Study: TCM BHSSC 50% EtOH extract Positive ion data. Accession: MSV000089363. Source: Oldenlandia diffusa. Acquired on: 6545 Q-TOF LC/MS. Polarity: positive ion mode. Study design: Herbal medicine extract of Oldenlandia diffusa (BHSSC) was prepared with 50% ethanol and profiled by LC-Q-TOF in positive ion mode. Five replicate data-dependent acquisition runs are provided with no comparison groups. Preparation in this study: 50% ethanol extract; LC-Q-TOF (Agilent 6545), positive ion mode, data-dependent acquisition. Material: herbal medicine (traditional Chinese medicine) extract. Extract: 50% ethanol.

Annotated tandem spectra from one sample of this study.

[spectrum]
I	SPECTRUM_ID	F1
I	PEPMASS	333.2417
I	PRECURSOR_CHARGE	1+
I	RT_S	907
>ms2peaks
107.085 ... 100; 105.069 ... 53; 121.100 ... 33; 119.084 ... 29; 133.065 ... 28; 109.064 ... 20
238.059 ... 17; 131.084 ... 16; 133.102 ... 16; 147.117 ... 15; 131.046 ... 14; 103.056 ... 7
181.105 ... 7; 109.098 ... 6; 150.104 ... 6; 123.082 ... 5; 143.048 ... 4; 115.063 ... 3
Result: The ion is C21H33O3+. Estimated probability 1.00.
Structure candidates for C21H32O3 [M+H]+, most likely first: oxymetholone, CC12CC(=CO)C(=O)CC1CCC1C2CCC2(C)C1CCC2(C)O: 37%; something else: 63%
Annotated peaks: m/z 147.117 C11H15+ (C10H18O3 lost); m/z 133.065 C9H9O+; m/z 131.084 C10H11+; m/z 119.084 C9H11+; m/z 109.064 C7H9O+; m/z 107.085 C8H11+; m/z 105.069 C8H9+

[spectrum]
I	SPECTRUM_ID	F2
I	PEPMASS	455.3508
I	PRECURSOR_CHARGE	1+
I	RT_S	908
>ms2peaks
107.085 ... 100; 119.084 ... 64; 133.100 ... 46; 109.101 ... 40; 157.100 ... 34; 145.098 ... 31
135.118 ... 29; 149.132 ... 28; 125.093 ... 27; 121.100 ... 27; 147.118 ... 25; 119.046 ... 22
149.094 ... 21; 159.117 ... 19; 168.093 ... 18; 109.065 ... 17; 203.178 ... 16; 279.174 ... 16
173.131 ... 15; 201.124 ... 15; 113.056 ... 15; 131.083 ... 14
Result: The ion is C30H47O3+. Estimated probability 1.00.
Annotated peaks: m/z 203.178 C15H23+; m/z 173.131 C13H17+; m/z 168.093 C13H12+•; m/z 157.100 C12H13+; m/z 149.132 C11H17+; m/z 119.084 C9H11+; m/z 109.101 C8H13+; m/z 109.065 C7H9O+; m/z 107.085 C8H11+

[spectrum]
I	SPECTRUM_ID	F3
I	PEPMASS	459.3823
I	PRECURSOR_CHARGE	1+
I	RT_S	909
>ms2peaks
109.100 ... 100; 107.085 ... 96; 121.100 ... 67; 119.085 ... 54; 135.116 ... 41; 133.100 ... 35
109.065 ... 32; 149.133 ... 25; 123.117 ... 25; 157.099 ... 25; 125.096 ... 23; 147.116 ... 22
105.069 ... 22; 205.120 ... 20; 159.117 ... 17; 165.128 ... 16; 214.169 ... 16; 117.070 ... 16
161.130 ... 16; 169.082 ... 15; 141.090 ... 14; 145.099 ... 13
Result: The ion is C30H51O3+. Estimated probability 0.99.
Annotated peaks: m/z 147.116 C11H15+; m/z 141.090 C8H13O2+; m/z 135.116 C10H15+; m/z 125.096 C8H13O+; m/z 123.117 C9H15+; m/z 119.085 C9H11+; m/z 117.070 C9H9+; m/z 109.100 C8H13+; m/z 109.065 C7H9O+; m/z 107.085 C8H11+; m/z 105.069 C8H9+

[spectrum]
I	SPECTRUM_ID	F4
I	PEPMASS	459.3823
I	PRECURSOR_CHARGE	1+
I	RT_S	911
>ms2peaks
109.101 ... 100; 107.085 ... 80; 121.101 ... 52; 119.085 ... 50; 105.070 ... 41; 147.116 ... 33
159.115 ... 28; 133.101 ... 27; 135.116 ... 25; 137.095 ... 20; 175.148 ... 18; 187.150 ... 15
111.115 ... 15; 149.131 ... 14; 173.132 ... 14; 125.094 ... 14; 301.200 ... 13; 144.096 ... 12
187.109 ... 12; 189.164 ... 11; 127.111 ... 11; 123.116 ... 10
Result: Ion C30H51O3+, likely [M+H]+ of C30H50O3; structure open. Estimated probability 0.92.
Annotated peaks: m/z 189.164 C14H21+; m/z 175.148 C13H19+; m/z 173.132 C13H17+; m/z 159.115 C12H15+; m/z 149.131 C11H17+; m/z 147.116 C11H15+; m/z 137.095 C9H13O+; m/z 135.116 C10H15+; m/z 127.111 C8H15O+; m/z 123.116 C9H15+; m/z 119.085 C9H11+; m/z 109.101 C8H13+; m/z 107.085 C8H11+; m/z 105.070 C8H9+

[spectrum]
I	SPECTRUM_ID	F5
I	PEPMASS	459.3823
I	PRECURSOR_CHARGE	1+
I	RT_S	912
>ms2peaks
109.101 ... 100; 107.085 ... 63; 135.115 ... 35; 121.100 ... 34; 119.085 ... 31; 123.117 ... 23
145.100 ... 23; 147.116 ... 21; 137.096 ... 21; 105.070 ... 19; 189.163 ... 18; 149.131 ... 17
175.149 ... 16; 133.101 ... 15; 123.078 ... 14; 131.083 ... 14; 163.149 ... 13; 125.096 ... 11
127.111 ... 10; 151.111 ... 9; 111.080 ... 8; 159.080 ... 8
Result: Ion C30H51O3+, likely [M+H]+ of C30H50O3; structure open. Estimated probability 0.93.
Annotated peaks: m/z 189.163 C14H21+; m/z 159.080 C11H11O+; m/z 151.111 C10H15O+; m/z 149.131 C11H17+; m/z 147.116 C11H15+; m/z 145.100 C11H13+; m/z 137.096 C9H13O+; m/z 127.111 C8H15O+; m/z 125.096 C8H13O+; m/z 123.117 C9H15+; m/z 119.085 C9H11+; m/z 111.080 C7H11O+; m/z 109.101 C8H13+; m/z 107.085 C8H11+; m/z 105.070 C8H9+

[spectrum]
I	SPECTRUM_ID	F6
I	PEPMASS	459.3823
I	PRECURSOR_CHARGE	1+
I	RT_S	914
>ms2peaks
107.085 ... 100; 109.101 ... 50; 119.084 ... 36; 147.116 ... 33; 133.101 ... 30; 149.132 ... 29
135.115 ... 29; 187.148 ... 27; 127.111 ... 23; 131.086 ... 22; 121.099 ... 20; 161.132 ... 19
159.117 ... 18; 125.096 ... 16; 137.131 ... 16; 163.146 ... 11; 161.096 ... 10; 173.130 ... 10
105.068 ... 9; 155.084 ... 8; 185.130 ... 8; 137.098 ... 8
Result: Ion C30H51O3+, likely [M+H]+ of C30H50O3; structure open. Estimated probability 0.91.
Annotated peaks: m/z 187.148 C14H19+; m/z 161.132 C12H17+; m/z 161.096 C11H13O+; m/z 155.084 C12H11+; m/z 149.132 C11H17+; m/z 147.116 C11H15+; m/z 137.131 C10H17+; m/z 131.086 C10H11+; m/z 127.111 C8H15O+; m/z 125.096 C8H13O+; m/z 119.084 C9H11+; m/z 109.101 C8H13+; m/z 107.085 C8H11+; m/z 105.068 C8H9+

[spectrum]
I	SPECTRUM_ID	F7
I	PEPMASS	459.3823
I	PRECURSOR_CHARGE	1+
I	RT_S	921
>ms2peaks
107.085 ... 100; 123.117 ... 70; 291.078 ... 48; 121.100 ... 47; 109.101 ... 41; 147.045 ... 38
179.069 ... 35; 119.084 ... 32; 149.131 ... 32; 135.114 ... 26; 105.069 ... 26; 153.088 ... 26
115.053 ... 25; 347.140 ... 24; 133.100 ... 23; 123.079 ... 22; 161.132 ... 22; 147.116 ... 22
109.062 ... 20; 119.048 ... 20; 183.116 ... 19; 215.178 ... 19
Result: The ion is C30H51O3+. Estimated probability 1.00.
Annotated peaks: m/z 215.178 C16H23+; m/z 183.116 C14H15+; m/z 179.069 C10H11O3+; m/z 161.132 C12H17+; m/z 149.131 C11H17+; m/z 147.116 C11H15+; m/z 119.048 C8H7O+; m/z 115.053 C9H7+; m/z 109.101 C8H13+; m/z 107.085 C8H11+; m/z 105.069 C8H9+

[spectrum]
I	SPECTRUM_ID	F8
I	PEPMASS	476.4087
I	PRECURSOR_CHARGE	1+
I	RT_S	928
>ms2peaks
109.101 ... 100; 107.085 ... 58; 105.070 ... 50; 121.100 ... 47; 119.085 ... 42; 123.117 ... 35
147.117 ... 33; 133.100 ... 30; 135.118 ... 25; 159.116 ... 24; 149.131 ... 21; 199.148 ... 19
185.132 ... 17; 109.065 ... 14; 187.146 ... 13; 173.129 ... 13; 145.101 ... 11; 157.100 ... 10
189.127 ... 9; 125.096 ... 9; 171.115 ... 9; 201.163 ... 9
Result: Ion C30H54NO3+, likely [M+NH4]+ of C30H50O3; structure open. Estimated probability 0.92.
Annotated peaks: m/z 201.163 C15H21+; m/z 189.127 C13H17O+; m/z 187.146 C14H19+; m/z 185.132 C14H17+; m/z 159.116 C12H15+; m/z 157.100 C12H13+; m/z 149.131 C11H17+; m/z 147.117 C11H15+; m/z 125.096 C8H13O+; m/z 123.117 C9H15+; m/z 119.085 C9H11+; m/z 109.101 C8H13+; m/z 109.065 C7H9O+; m/z 107.085 C8H11+; m/z 105.070 C8H9+

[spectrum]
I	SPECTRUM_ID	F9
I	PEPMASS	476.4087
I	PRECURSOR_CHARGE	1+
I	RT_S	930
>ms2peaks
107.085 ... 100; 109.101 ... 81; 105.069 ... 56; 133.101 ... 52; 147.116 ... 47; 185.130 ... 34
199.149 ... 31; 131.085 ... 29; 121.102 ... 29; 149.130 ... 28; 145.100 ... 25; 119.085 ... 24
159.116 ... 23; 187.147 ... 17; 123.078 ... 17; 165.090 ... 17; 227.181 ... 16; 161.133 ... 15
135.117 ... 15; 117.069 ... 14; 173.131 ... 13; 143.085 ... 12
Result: Ion C30H54NO3+, likely [M+NH4]+ of C30H50O3; structure open. Estimated probability 0.91.
Annotated peaks: m/z 187.147 C14H19+; m/z 173.131 C13H17+; m/z 165.090 C10H13O2+; m/z 161.133 C12H17+; m/z 159.116 C12H15+; m/z 147.116 C11H15+; m/z 145.100 C11H13+; m/z 143.085 C11H11+; m/z 135.117 C10H15+; m/z 131.085 C10H11+; m/z 119.085 C9H11+; m/z 117.069 C9H9+; m/z 109.101 C8H13+; m/z 107.085 C8H11+; m/z 105.069 C8H9+

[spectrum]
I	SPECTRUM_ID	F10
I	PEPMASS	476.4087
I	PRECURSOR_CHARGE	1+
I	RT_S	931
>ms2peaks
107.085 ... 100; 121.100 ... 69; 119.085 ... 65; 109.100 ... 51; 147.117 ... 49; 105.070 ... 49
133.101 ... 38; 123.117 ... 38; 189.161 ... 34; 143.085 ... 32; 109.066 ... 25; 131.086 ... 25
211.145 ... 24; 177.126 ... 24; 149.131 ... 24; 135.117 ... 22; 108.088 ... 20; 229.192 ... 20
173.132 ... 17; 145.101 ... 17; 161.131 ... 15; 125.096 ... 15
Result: Ion C30H54NO3+, likely [M+NH4]+ of C30H50O3; structure open. Estimated probability 0.91.
Annotated peaks: m/z 177.126 C12H17O+; m/z 173.132 C13H17+; m/z 161.131 C12H17+; m/z 149.131 C11H17+; m/z 147.117 C11H15+; m/z 145.101 C11H13+; m/z 143.085 C11H11+; m/z 125.096 C8H13O+; m/z 123.117 C9H15+; m/z 119.085 C9H11+; m/z 109.100 C8H13+; m/z 107.085 C8H11+; m/z 105.070 C8H9+

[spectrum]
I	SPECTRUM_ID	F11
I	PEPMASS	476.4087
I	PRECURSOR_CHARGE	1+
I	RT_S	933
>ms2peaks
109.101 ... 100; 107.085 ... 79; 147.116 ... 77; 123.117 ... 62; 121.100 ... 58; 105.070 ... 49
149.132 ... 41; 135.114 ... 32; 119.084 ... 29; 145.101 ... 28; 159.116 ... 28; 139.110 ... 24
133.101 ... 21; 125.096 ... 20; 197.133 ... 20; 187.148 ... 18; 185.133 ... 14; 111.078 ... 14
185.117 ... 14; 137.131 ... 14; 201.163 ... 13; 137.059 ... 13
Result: Ion C30H54NO3+, likely [M+NH4]+ of C30H50O3; structure open. Estimated probability 0.91.
Annotated peaks: m/z 201.163 C15H21+; m/z 185.117 C10H17O3+; m/z 159.116 C12H15+; m/z 149.132 C11H17+; m/z 147.116 C11H15+; m/z 145.101 C11H13+; m/z 137.131 C10H17+; m/z 137.059 C8H9O2+; m/z 125.096 C8H13O+; m/z 123.117 C9H15+; m/z 119.084 C9H11+; m/z 109.101 C8H13+; m/z 107.085 C8H11+; m/z 105.070 C8H9+

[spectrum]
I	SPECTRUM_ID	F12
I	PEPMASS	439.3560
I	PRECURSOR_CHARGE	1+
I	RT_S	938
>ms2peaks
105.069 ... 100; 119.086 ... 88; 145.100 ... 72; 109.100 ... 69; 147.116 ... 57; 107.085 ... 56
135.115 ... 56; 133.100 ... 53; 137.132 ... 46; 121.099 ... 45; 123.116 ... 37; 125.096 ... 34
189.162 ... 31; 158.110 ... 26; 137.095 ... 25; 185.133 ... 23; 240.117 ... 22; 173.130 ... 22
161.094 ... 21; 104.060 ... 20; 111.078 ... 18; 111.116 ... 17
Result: The ion is C30H47O2+. Estimated probability 1.00.
Annotated peaks: m/z 189.162 C14H21+; m/z 161.094 C11H13O+; m/z 147.116 C11H15+; m/z 145.100 C11H13+; m/z 137.132 C10H17+; m/z 137.095 C9H13O+; m/z 135.115 C10H15+; m/z 125.096 C8H13O+; m/z 123.116 C9H15+; m/z 119.086 C9H11+; m/z 111.116 C8H15+; m/z 107.085 C8H11+; m/z 105.069 C8H9+

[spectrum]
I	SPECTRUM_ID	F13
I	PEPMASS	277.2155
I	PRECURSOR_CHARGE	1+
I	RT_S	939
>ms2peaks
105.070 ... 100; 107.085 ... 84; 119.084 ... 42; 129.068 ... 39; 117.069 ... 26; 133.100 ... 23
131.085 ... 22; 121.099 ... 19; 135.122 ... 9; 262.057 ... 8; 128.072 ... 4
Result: The ion is C18H29O2+. Estimated probability 1.00.
Annotated peaks: m/z 131.085 C10H11+ (C8H18O2 lost); m/z 119.084 C9H11+ (C9H18O2 lost); m/z 117.069 C9H9+ (C9H20O2 lost); m/z 107.085 C8H11+ (C10H18O2 lost); m/z 105.070 C8H9+ (C10H20O2 lost)

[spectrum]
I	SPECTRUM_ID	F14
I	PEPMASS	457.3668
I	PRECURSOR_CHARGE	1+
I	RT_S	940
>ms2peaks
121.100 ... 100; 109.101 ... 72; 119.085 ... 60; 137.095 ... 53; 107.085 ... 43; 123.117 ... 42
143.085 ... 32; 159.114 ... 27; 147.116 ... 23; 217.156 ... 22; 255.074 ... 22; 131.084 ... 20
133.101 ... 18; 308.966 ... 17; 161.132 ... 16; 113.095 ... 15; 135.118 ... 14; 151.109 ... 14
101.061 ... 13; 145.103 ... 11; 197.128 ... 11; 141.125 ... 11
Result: The ion is C30H49O3+. Class: Prenol lipids. Estimated probability 1.00.
Annotated peaks: m/z 161.132 C12H17+; m/z 147.116 C11H15+; m/z 143.085 C11H11+; m/z 137.095 C9H13O+; m/z 131.084 C10H11+; m/z 123.117 C9H15+; m/z 119.085 C9H11+; m/z 113.095 C7H13O+; m/z 109.101 C8H13+; m/z 107.085 C8H11+

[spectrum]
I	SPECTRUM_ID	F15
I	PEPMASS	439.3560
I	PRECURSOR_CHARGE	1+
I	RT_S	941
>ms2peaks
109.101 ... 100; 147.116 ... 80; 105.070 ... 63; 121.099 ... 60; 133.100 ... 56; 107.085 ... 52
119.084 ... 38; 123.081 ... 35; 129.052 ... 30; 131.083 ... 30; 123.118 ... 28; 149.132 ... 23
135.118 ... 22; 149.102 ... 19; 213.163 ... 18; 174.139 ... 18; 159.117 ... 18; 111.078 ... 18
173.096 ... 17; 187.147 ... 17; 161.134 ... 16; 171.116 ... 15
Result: The ion is C30H47O2+. Estimated probability 1.00.
Annotated peaks: m/z 213.163 C16H21+; m/z 187.147 C14H19+; m/z 174.139 C13H18+•; m/z 173.096 C12H13O+; m/z 171.116 C13H15+; m/z 149.132 C11H17+; m/z 147.116 C11H15+; m/z 123.081 C8H11O+; m/z 119.084 C9H11+; m/z 109.101 C8H13+; m/z 107.085 C8H11+; m/z 105.070 C8H9+

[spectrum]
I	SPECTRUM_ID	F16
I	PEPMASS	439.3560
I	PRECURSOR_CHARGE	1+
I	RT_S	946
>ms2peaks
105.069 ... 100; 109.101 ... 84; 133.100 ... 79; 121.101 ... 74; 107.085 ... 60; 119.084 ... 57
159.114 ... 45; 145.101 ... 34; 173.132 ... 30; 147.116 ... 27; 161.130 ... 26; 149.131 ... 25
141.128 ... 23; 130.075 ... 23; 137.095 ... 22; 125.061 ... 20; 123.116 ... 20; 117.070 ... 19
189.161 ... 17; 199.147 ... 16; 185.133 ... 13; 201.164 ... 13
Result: The ion is C30H47O2+. Estimated probability 1.00.
Annotated peaks: m/z 201.164 C15H21+; m/z 199.147 C15H19+; m/z 173.132 C13H17+; m/z 149.131 C11H17+; m/z 147.116 C11H15+; m/z 145.101 C11H13+; m/z 141.128 C9H17O+; m/z 137.095 C9H13O+; m/z 123.116 C9H15+; m/z 119.084 C9H11+; m/z 117.070 C9H9+; m/z 109.101 C8H13+; m/z 107.085 C8H11+; m/z 105.069 C8H9+

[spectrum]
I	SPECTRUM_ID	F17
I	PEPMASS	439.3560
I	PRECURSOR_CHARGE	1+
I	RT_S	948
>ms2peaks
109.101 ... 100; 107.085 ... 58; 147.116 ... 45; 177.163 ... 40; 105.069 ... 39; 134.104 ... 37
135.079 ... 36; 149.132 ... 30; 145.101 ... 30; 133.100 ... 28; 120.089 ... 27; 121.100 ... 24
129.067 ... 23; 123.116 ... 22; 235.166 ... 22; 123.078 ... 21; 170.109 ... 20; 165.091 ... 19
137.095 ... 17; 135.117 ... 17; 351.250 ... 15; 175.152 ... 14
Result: The ion is C30H47O2+. Estimated probability 0.92.
Annotated peaks: m/z 177.163 C13H21+; m/z 170.109 C13H14+•; m/z 149.132 C11H17+; m/z 147.116 C11H15+; m/z 145.101 C11H13+; m/z 137.095 C9H13O+; m/z 135.117 C10H15+; m/z 135.079 C9H11O+; m/z 123.116 C9H15+; m/z 109.101 C8H13+; m/z 107.085 C8H11+; m/z 105.069 C8H9+

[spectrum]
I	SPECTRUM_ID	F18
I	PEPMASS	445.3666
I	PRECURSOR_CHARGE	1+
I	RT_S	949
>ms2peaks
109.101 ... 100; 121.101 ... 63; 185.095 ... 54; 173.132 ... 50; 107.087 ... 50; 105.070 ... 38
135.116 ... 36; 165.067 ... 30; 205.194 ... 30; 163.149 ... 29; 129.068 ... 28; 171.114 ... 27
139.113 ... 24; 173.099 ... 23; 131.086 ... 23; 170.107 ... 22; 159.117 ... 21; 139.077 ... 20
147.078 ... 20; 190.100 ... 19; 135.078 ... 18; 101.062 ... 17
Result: The ion is C29H49O3+. Estimated probability 0.96.
Structure candidates for C29H48O3 [M+H]+, most likely first: b-hydroxy-4b-methyl-5a-cholest-7-ene-4a-carboxylate, CC(C)CCCC(C)C1CCC2C3=CCC4C(C)(CCC(O)C4(C)C(=O)O)C3CCC21C: 13%; 4alpha-carboxy-4beta-methyl-5alpha-cholest-8-en-3beta-ol, CC(C)CCCC(C)C1CCC2C3=C(CCC21C)C1(C)CCC(O)C(C)(C(=O)O)C1CC3: 11%; something else: 76%
Annotated peaks: m/z 205.194 C15H25+; m/z 185.095 C13H13O+; m/z 173.132 C13H17+; m/z 135.116 C10H15+; m/z 129.068 C10H9+; m/z 109.101 C8H13+; m/z 105.070 C8H9+

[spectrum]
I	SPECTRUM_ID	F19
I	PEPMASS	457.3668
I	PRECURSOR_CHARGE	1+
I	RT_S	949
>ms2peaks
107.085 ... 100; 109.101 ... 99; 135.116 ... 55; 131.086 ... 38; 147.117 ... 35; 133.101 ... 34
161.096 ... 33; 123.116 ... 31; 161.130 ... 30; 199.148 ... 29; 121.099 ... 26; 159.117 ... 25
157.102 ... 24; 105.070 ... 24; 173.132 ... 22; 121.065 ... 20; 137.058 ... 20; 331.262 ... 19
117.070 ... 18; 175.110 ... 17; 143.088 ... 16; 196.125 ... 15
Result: The ion is C30H49O3+. Class: Prenol lipids. Estimated probability 1.00.
Annotated peaks: m/z 331.262 C22H35O2+ (C8H14O lost); m/z 199.148 C15H19+; m/z 175.110 C12H15O+; m/z 173.132 C13H17+; m/z 161.096 C11H13O+; m/z 147.117 C11H15+; m/z 137.058 C8H9O2+; m/z 135.116 C10H15+; m/z 131.086 C10H11+; m/z 123.116 C9H15+; m/z 121.065 C8H9O+; m/z 117.070 C9H9+; m/z 109.101 C8H13+; m/z 107.085 C8H11+; m/z 105.070 C8H9+

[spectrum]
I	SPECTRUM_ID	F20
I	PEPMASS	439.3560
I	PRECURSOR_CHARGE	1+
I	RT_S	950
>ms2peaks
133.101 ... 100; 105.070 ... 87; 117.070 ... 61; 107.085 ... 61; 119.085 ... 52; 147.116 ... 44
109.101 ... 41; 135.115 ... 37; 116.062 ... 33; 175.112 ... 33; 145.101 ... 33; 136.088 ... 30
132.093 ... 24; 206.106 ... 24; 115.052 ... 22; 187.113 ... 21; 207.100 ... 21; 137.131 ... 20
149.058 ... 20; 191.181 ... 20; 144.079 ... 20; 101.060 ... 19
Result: The ion is C30H47O2+. Estimated probability 0.99.
Annotated peaks: m/z 147.116 C11H15+; m/z 145.101 C11H13+; m/z 137.131 C10H17+; m/z 136.088 C9H12O+•; m/z 132.093 C10H12+•; m/z 119.085 C9H11+; m/z 117.070 C9H9+; m/z 116.062 C9H8+•; m/z 109.101 C8H13+; m/z 107.085 C8H11+; m/z 105.070 C8H9+; m/z 101.060 C5H9O2+

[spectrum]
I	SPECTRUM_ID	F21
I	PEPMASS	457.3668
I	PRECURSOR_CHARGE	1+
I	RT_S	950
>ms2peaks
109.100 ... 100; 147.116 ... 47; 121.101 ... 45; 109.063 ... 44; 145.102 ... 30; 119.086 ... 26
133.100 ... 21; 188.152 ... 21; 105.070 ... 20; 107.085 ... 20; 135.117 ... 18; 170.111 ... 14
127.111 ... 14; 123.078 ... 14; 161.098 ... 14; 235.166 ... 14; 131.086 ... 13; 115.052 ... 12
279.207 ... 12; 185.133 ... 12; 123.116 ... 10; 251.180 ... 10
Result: The ion is C30H49O3+. Estimated probability 1.00.
Annotated peaks: m/z 147.116 C11H15+; m/z 135.117 C10H15+; m/z 127.111 C8H15O+; m/z 123.116 C9H15+; m/z 109.100 C8H13+; m/z 107.085 C8H11+; m/z 105.070 C8H9+

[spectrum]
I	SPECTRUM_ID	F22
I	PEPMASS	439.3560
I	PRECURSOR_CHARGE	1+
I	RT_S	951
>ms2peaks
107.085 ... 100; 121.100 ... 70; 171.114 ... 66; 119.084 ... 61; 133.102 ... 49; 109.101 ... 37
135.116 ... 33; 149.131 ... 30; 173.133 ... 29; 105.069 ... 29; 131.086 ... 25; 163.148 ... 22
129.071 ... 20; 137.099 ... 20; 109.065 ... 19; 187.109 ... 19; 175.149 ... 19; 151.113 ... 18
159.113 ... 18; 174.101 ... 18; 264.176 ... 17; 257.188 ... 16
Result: The ion is C30H47O2+. Estimated probability 0.99.
Annotated peaks: m/z 257.188 C18H25O+ (C12H22O lost); m/z 163.148 C12H19+; m/z 149.131 C11H17+; m/z 135.116 C10H15+; m/z 119.084 C9H11+; m/z 109.101 C8H13+; m/z 109.065 C7H9O+; m/z 107.085 C8H11+; m/z 105.069 C8H9+

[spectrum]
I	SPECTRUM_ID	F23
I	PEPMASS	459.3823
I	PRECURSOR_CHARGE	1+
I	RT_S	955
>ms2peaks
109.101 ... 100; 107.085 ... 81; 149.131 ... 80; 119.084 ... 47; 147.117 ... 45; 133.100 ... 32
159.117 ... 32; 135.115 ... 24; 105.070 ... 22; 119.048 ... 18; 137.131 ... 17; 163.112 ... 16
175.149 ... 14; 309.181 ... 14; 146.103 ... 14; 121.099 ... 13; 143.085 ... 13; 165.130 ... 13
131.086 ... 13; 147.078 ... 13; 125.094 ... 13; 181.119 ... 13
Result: The ion is C30H51O3+. Estimated probability 1.00.
Annotated peaks: m/z 149.131 C11H17+; m/z 143.085 C11H11+; m/z 137.131 C10H17+; m/z 135.115 C10H15+; m/z 119.048 C8H7O+; m/z 109.101 C8H13+; m/z 107.085 C8H11+; m/z 105.070 C8H9+

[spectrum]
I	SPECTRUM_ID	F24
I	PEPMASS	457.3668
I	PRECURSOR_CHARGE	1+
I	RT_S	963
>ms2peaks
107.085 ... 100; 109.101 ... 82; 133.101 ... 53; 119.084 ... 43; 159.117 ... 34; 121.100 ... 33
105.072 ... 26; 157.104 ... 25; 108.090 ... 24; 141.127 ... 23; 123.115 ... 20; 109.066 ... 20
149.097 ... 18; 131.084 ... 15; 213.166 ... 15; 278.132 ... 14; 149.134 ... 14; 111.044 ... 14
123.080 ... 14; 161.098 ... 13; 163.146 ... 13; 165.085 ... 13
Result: The ion is C30H49O3+. Estimated probability 1.00.
Annotated peaks: m/z 141.127 C9H17O+; m/z 123.080 C8H11O+; m/z 119.084 C9H11+; m/z 111.044 C6H7O2+; m/z 109.101 C8H13+; m/z 107.085 C8H11+

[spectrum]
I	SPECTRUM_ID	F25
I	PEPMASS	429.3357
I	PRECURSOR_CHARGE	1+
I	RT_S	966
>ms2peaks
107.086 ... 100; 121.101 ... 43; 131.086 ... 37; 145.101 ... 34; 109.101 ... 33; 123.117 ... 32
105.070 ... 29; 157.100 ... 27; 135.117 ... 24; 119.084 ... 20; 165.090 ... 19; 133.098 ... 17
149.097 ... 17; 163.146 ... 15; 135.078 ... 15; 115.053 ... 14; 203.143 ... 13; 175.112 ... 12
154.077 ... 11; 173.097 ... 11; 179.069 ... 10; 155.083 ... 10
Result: The ion is C28H45O3+. Estimated probability 0.99.
Annotated peaks: m/z 179.069 C10H11O3+; m/z 165.090 C10H13O2+; m/z 157.100 C12H13+; m/z 154.077 C12H10+•; m/z 145.101 C11H13+; m/z 135.117 C10H15+; m/z 123.117 C9H15+; m/z 119.084 C9H11+; m/z 115.053 C9H7+; m/z 109.101 C8H13+; m/z 107.086 C8H11+; m/z 105.070 C8H9+
